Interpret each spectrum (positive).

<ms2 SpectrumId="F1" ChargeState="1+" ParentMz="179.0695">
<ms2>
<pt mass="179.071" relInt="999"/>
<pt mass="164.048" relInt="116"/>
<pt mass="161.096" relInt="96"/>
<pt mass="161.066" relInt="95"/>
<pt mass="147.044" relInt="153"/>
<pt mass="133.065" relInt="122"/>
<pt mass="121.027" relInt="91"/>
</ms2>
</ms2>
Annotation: Ion C10H11O3+, likely [M+H]+ of C10H10O3; structure open. Estimated probability 0.96. Observed at 3.2 min.
Annotated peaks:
- 133.065 = C9H9O+ loss of CH2O2
- 147.044 = C9H7O2+ loss of CH4O
- 164.048 = C9H8O3+•
- 179.071 = C10H11O3+ precursor
Candidates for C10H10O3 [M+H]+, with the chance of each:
- Methyl 4-hydroxycinnamate, COC(=O)C=Cc1ccc(O)cc1, p=0.35
- 1-(2-hydroxyphenyl)-3-methoxyprop-2-en-1-one, COC=CC(=O)c1ccccc1O, p=0.06
- not listed, p=0.59

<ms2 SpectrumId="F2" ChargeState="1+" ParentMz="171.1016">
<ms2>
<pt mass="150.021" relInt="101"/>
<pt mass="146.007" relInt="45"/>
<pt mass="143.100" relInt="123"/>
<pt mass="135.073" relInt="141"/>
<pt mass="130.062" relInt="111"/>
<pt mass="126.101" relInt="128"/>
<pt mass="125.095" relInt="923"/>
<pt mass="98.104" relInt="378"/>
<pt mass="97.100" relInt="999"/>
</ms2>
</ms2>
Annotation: Ion formula C9H15O3+; adduct and structure open. Estimated probability 0.98. Observed at 3.3 min.
Annotated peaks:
- 97.100 = C7H13+ loss of C2H2O3
- 125.095 = C8H13O+ loss of CH2O2
Candidates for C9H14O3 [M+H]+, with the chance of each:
- 3-butyl-3-methyloxolane-2,5-dione, CCCCC1(C)CC(=O)OC1=O, p=0.05
- 3,3,4,4-tetramethyloxane-2,6-dione, CC1(C)CC(=O)OC(=O)C1(C)C, p=0.05
- 3-methyl-3-propyloxane-2,6-dione, CCCC1(C)CCC(=O)OC1=O, p=0.03
- not listed, p=0.87

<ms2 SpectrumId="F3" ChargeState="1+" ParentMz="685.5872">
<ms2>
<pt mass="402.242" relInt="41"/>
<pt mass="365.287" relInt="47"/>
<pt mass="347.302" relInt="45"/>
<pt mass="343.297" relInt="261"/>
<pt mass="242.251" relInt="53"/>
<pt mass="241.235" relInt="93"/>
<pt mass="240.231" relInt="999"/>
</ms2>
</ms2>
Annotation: Ion formula C38H77N4O6+; adduct and structure open. Estimated probability 0.97. Observed at 4.7 min.
Annotated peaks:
- 240.231 = C15H30NO+
- 347.302 = C17H39N4O3+
- 365.287 = C19H41O6+
Candidates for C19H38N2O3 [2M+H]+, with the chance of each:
- Lauramidopropyl betaine, CCCCCCCCCCCC(=O)NCCC[N+](C)(C)CC(=O)[O-], p=0.30
- not listed, p=0.70

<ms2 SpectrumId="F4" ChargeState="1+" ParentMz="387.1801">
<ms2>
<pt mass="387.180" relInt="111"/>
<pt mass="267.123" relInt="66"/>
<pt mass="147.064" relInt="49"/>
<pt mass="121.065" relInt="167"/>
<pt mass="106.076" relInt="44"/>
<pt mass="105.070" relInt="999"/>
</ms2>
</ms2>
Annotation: Ion C22H27O6+, likely [M+H]+ of C22H26O6; structure open. Estimated probability 0.90. Observed at 4.8 min.
Annotated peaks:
- 105.070 = C8H9+
- 121.065 = C8H9O+
- 147.064 = C6H11O4+
- 267.123 = C14H19O5+
- 387.180 = C22H27O6+ precursor
Candidates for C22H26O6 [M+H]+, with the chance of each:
- Cc1ccc(C2OC3COC(c4ccc(C)cc4)OC3C(C(O)CO)O2)cc1, p=0.51
- Cc1ccc(C2OCC(C3OC(c4ccc(C)cc4)OC3C(O)CO)O2)cc1, p=0.05
- Cc1ccc(C2OCC(C(O)C(O)C3COC(c4ccc(C)cc4)O3)O2)cc1, p=0.04
- not listed, p=0.40

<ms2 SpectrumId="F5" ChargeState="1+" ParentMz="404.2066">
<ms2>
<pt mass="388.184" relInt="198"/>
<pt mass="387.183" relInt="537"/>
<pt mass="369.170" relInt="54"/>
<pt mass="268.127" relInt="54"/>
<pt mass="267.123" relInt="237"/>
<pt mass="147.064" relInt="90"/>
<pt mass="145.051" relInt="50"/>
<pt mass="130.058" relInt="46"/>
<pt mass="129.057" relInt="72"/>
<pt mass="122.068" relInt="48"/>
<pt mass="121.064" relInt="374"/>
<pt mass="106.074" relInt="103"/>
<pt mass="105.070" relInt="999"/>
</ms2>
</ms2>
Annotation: Ion C22H30NO6+, likely [M+NH4]+ of C22H26O6; structure open. Estimated probability 0.95. Observed at 4.8 min.
Annotated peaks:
- 105.070 = C8H9+
- 121.064 = C8H9O+
- 145.051 = C6H9O4+
- 147.064 = C6H11O4+
- 267.123 = C14H19O5+
- 369.170 = C22H25O5+ loss of H2O + NH3
- 387.183 = C22H27O6+ loss of NH3
Candidates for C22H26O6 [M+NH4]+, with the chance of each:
- Cc1ccc(C2OC3COC(c4ccc(C)cc4)OC3C(C(O)CO)O2)cc1, p=0.47
- Cc1cccc(C2OC3COC(c4cccc(C)c4)OC3C(C(O)CO)O2)c1, p=0.06
- Cc1ccccc1C1OC2COC(c3ccccc3C)OC2C(C(O)CO)O1, p=0.05
- Cc1ccc(C2OCC(C3OC(c4ccc(C)cc4)OC3C(O)CO)O2)cc1, p=0.04
- not listed, p=0.38

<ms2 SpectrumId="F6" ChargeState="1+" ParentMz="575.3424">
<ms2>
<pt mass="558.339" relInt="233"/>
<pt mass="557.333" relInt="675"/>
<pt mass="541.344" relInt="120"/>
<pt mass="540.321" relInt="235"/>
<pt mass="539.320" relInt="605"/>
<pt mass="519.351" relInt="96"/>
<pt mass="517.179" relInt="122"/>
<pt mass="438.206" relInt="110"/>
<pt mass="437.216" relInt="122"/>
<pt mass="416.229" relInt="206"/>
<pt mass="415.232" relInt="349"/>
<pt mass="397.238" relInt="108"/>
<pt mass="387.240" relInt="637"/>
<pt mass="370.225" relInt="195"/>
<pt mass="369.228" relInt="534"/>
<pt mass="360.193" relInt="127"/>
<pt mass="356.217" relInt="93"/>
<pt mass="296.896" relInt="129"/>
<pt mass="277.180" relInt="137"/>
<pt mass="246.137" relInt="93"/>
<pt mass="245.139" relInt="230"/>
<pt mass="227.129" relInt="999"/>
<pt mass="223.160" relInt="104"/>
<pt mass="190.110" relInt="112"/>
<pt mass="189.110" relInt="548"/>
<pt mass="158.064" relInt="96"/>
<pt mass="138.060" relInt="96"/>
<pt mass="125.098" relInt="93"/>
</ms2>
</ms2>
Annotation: Ion C29H51O11+, likely [M+H]+ of C29H50O11; structure open. Estimated probability 0.90. Observed at 5.2 min.
Annotated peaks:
- 227.129 = C12H19O4+
- 245.139 = C12H21O5+
- 277.180 = C17H25O3+
- 369.228 = C20H33O6+
- 415.232 = C21H35O8+
- 519.351 = C27H51O9+ loss of C2O2
- 539.320 = C29H47O9+ loss of 2 H2O
- 557.333 = C29H49O10+ loss of H2O

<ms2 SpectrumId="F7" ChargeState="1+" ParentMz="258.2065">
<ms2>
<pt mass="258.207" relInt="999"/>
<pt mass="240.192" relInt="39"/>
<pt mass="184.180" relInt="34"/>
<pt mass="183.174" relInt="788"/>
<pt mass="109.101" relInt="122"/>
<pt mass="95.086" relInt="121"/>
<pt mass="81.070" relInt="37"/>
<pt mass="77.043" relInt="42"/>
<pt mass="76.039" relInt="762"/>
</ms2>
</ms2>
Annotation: Ion formula C14H28NO3+; adduct and structure open. Likely class: Carboxylic acids and derivatives. Estimated probability 1.00. Observed at 5.5 min.
Annotated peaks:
- 76.039 = C2H6NO2+
- 81.070 = C6H9+
- 95.086 = C7H11+
- 109.101 = C8H13+
- 183.174 = C12H23O+ loss of C2H5NO2
- 258.207 = C14H28NO3+ precursor

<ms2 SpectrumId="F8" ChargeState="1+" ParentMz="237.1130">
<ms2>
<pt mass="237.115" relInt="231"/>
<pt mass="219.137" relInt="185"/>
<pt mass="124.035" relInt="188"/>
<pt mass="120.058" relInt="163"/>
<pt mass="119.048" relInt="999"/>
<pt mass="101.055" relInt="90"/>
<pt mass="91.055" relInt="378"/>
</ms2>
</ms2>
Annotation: Ion formula C13H17O4+; adduct and structure open. Likely class: Benzene and substituted derivatives. Estimated probability 0.98. Observed at 5.5 min.
Annotated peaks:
- 91.055 = C7H7+
- 119.048 = C8H7O+
Candidates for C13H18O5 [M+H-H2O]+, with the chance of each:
- [3-hydroxy-2,2-bis(hydroxymethyl)propyl] 4-methylbenzoate, Cc1ccc(C(=O)OCC(CO)(CO)CO)cc1, p=0.11
- not listed, p=0.89

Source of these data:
Organism or sample type: Homo sapiens
Mass spectrometer: maXis
Preparation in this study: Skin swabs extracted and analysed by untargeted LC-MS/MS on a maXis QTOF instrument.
Material: skin swab
Clinical group: psoriasis
Title: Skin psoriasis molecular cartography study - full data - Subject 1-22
